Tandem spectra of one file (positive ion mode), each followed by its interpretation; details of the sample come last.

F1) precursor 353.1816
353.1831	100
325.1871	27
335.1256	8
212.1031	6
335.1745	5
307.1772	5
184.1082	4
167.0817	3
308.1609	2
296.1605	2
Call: Ion formula C16H25N4O5+; adduct and structure open. It comes off at 7.5 min.
Peak formulas, by exact mass: m/z 167.0817 C8H11N2O2+; m/z 184.1082 C8H14N3O2+; m/z 212.1031 C9H14N3O3+; m/z 296.1605 C14H22N3O4+; m/z 307.1772 C15H23N4O3+; m/z 308.1609 C15H22N3O4+; m/z 325.1871 C15H25N4O4+; m/z 353.1831 precursor

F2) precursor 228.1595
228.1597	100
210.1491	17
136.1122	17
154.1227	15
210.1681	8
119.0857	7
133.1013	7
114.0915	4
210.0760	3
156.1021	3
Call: Likely formula C12H21NO3 ([M+H]+, ion C12H22NO3+). It comes off at 7.5 min.
Peak formulas, by exact mass: m/z 114.0915 C6H12NO+; m/z 119.0857 C9H11+; m/z 133.1013 C10H13+; m/z 136.1122 C9H14N+; m/z 154.1227 C9H16NO+; m/z 156.1021 C8H14NO2+; m/z 210.1491 C12H20NO2+; m/z 228.1597 precursor

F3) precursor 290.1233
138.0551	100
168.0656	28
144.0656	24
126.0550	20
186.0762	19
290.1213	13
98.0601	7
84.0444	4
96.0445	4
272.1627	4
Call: Ion formula C12H20NO7+; adduct and structure open. Likely class: Organooxygen compounds. It comes off at 7.6 min.
Peak formulas, by exact mass: m/z 84.0444 C4H6NO+; m/z 98.0601 C5H8NO+; m/z 126.0550 C6H8NO2+; m/z 138.0551 C7H8NO2+; m/z 144.0656 C6H10NO3+; m/z 168.0656 C8H10NO3+; m/z 186.0762 C8H12NO4+; m/z 290.1213 precursor

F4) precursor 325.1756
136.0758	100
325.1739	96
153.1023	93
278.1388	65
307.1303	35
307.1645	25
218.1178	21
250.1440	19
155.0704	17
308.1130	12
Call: Unknown. It comes off at 7.6 min.

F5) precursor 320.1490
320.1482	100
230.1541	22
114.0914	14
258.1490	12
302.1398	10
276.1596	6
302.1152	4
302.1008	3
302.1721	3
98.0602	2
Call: Ion formula C17H22NO5+; adduct and structure open. It comes off at 7.6 min.
Peak formulas, by exact mass: m/z 98.0602 C5H8NO+; m/z 114.0914 C6H12NO+; m/z 230.1541 C15H20NO+; m/z 258.1490 C16H20NO2+; m/z 276.1596 C16H22NO3+; m/z 302.1152 C17H18O5+•; m/z 302.1398 C17H20NO4+; m/z 320.1482 precursor

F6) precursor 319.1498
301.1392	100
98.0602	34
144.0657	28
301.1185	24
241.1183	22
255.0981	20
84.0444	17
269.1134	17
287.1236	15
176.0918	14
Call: Likely formula C13H22N2O7 ([M+H]+, ion C13H23N2O7+). Likely class: Carboxylic acids and derivatives. It comes off at 7.6 min.
Peak formulas, by exact mass: m/z 84.0444 C4H6NO+; m/z 98.0602 C5H8NO+; m/z 144.0657 C6H10NO3+; m/z 176.0918 C7H14NO4+; m/z 241.1183 C11H17N2O4+; m/z 255.0981 C11H15N2O5+; m/z 269.1134 C12H17N2O5+; m/z 287.1236 C12H19N2O6+; m/z 301.1392 C13H21N2O6+
Candidates for C13H22N2O7 [M+H]+, with the chance of each: COC(=O)CCC(N)C(=O)NC(CCC(=O)OC)C(=O)OC 0.27; COC(=O)CCC(NC(=O)CCC(N)C(=O)OC)C(=O)OC 0.06; other 0.67

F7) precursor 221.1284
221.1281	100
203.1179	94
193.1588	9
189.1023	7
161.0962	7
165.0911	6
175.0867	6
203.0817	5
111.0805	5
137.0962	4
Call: Likely formula C12H16N2O2 ([M+H]+, ion C12H17N2O2+). It comes off at 7.6 min.
Peak formulas, by exact mass: m/z 111.0805 C7H11O+; m/z 137.0962 C9H13O+; m/z 161.0962 C11H13O+; m/z 165.0911 C10H13O2+; m/z 175.0867 C10H11N2O+; m/z 189.1023 C11H13N2O+; m/z 203.1179 C12H15N2O+; m/z 221.1281 precursor

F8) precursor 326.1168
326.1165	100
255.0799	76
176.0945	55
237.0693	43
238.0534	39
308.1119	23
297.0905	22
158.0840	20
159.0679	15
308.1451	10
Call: Likely formula C14H19N3O4S ([M+H]+, ion C14H20N3O4S+). It comes off at 7.7 min.
Peak formulas, by exact mass: m/z 158.0840 C10H10N2+•; m/z 159.0679 C10H9NO+•; m/z 176.0945 C10H12N2O+•; m/z 237.0693 C11H13N2O2S+; m/z 238.0534 C11H12NO3S+; m/z 255.0799 C11H15N2O3S+; m/z 297.0905 C13H17N2O4S+; m/z 326.1165 precursor

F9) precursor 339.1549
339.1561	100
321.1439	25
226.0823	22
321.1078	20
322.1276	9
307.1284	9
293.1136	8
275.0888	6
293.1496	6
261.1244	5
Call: Ion formula C16H23N2O6+; adduct and structure open. Another ion of the same compound would help confirm this. It comes off at 7.7 min.
Peak formulas, by exact mass: m/z 261.1244 C14H17N2O3+; m/z 293.1136 C14H17N2O5+; m/z 293.1496 C15H21N2O4+; m/z 307.1284 C15H19N2O5+; m/z 321.1439 C16H21N2O5+; m/z 339.1561 precursor

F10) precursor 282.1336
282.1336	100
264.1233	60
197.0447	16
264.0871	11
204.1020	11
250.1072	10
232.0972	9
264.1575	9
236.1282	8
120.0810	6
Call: Likely formula C14H19NO5 ([M+H]+, ion C14H20NO5+). It comes off at 7.7 min.
Peak formulas, by exact mass: m/z 120.0810 C8H10N+; m/z 197.0447 C9H9O5+; m/z 204.1020 C12H14NO2+; m/z 232.0972 C13H14NO3+; m/z 236.1282 C13H18NO3+; m/z 250.1072 C13H16NO4+; m/z 264.1233 C14H18NO4+; m/z 282.1336 precursor

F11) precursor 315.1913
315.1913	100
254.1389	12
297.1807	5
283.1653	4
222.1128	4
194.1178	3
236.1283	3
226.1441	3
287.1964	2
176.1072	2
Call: Formula only (level 4): C15H26N2O5, [M+H]+. It comes off at 7.7 min.
Peak formulas, by exact mass: m/z 194.1178 C11H16NO2+; m/z 222.1128 C12H16NO3+; m/z 226.1441 C12H20NO3+; m/z 236.1283 C13H18NO3+; m/z 254.1389 C13H20NO4+; m/z 283.1653 C14H23N2O4+; m/z 287.1964 C14H27N2O4+; m/z 297.1807 C15H25N2O4+; m/z 315.1913 precursor

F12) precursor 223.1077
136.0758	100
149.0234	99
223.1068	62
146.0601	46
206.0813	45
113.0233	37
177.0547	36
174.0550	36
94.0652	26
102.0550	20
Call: Likely formula C11H14N2O3 ([M+H]+, ion C11H15N2O3+). Likely class: Organooxygen compounds. It comes off at 7.7 min.
Peak formulas, by exact mass: m/z 94.0652 C6H8N+; m/z 102.0550 C4H8NO2+; m/z 113.0233 C5H5O3+; m/z 136.0758 C8H10NO+; m/z 146.0601 C9H8NO+; m/z 149.0234 C8H5O3+; m/z 174.0550 C10H8NO2+; m/z 177.0547 C10H9O3+; m/z 206.0813 C11H12NO3+; m/z 223.1068 precursor
Candidates for C11H14N2O3 [M+H]+, with the chance of each: methyl 2-amino-4-(2-aminophenyl)-4-oxobutanoate, COC(=O)C(N)CC(=O)c1ccccc1N (in silico) 0.22; other 0.78

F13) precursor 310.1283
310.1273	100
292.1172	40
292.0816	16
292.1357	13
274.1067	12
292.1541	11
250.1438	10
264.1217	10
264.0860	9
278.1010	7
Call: Likely formula C15H19NO6 ([M+H]+, ion C15H20NO6+). It comes off at 7.7 min.
Peak formulas, by exact mass: m/z 264.0860 C13H14NO5+; m/z 274.1067 C15H16NO4+; m/z 292.1172 C15H18NO5+; m/z 310.1273 precursor

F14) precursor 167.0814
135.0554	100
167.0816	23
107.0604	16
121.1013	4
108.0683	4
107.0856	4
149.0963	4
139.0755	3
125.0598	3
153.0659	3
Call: Ion formula C8H11N2O2+; adduct and structure open. May be an in-source fragment. It comes off at 7.8 min.
Peak formulas, by exact mass: m/z 107.0604 C6H7N2+; m/z 135.0554 C7H7N2O+; m/z 167.0816 precursor

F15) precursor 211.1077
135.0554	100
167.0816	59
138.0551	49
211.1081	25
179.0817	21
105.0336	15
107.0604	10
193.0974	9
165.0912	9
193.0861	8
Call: Likely formula C10H14N2O3 ([M+H]+, ion C10H15N2O3+). It comes off at 7.8 min.
Peak formulas, by exact mass: m/z 105.0336 C7H5O+; m/z 107.0604 C6H7N2+; m/z 135.0554 C7H7N2O+; m/z 138.0551 C7H8NO2+; m/z 167.0816 C8H11N2O2+; m/z 179.0817 C9H11N2O2+; m/z 193.0974 C10H13N2O2+; m/z 211.1081 precursor

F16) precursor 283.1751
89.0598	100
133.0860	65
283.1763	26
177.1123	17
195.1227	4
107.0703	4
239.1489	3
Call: Hexaethylene glycol, C12H26O7, [M+H]+, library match (level 2). SMILES OCCOCCOCCOCCOCCOCCO. It comes off at 7.8 min.
Peak formulas, by exact mass: m/z 89.0598 C4H9O2+ (piece *CCOCCO); m/z 133.0860 C6H13O3+ (piece *CCOCCOCCO); m/z 177.1123 C8H17O4+ (piece *CCOCCOCCOCCO); m/z 195.1227 C8H19O5+ (piece *OCCOCCOCCOCCO); m/z 239.1489 C10H23O6+; m/z 283.1763 precursor

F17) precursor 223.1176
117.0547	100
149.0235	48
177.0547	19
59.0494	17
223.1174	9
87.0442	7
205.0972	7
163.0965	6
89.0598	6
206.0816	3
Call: Likely formula C9H18O6 ([M+H]+, ion C9H19O6+). It comes off at 7.9 min.
Peak formulas, by exact mass: m/z 59.0494 C3H7O+; m/z 87.0442 C4H7O2+; m/z 89.0598 C4H9O2+; m/z 117.0547 C5H9O3+; m/z 163.0965 C7H15O4+; m/z 223.1174 precursor

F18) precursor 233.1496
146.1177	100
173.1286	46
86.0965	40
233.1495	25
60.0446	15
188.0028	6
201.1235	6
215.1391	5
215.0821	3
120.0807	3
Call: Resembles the [M+H]+ spectrum of Serylleucine (CC(C)CC(NC(=O)C(N)CO)C(=O)O, m/z 219.1339); the precursor differs by +CH2. Likely C10H20N2O4, observed as [M+H]+. Reads as one more CH2 (methylated form or homolog). The link is tentative. It comes off at 7.9 min.
Peak formulas, by exact mass: m/z 60.0446 C2H6NO+; m/z 86.0965 C5H12N+; m/z 146.1177 C7H16NO2+; m/z 173.1286 C8H17N2O2+; m/z 201.1235 C9H17N2O3+; m/z 215.1391 C10H19N2O3+; m/z 233.1495 precursor

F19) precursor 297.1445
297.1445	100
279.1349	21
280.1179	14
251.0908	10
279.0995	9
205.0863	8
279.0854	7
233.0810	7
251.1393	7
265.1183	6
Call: Ion formula C14H21N2O5+; adduct and structure open. It comes off at 7.9 min.
Peak formulas, by exact mass: m/z 205.0863 C12H13O3+; m/z 233.0810 C13H13O4+; m/z 251.0908 C13H15O5+; m/z 251.1393 C13H19N2O3+; m/z 265.1183 C13H17N2O4+; m/z 279.1349 C14H19N2O4+; m/z 280.1179 C14H18NO5+; m/z 297.1445 precursor

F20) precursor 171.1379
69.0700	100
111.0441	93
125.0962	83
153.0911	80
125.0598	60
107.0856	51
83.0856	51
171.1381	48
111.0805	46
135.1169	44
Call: Likely formula C10H18O2 ([M+H]+, ion C10H19O2+). It comes off at 7.9 min.
Peak formulas, by exact mass: m/z 69.0700 C5H9+; m/z 83.0856 C6H11+; m/z 107.0856 C8H11+; m/z 111.0805 C7H11O+; m/z 125.0962 C8H13O+; m/z 135.1169 C10H15+; m/z 171.1381 precursor

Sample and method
Listed for the study as a whole: Synechococcus, environmental samples
Acquired on: Q Exactive HF
Preparation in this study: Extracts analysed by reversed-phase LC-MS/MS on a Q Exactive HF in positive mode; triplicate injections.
Method: positive mode LC-MS/MS, Q Exactive HF
Title: DOM Interlab-LCMS 2021 - Lab24
Tags: InterLab Study, DOM
Repository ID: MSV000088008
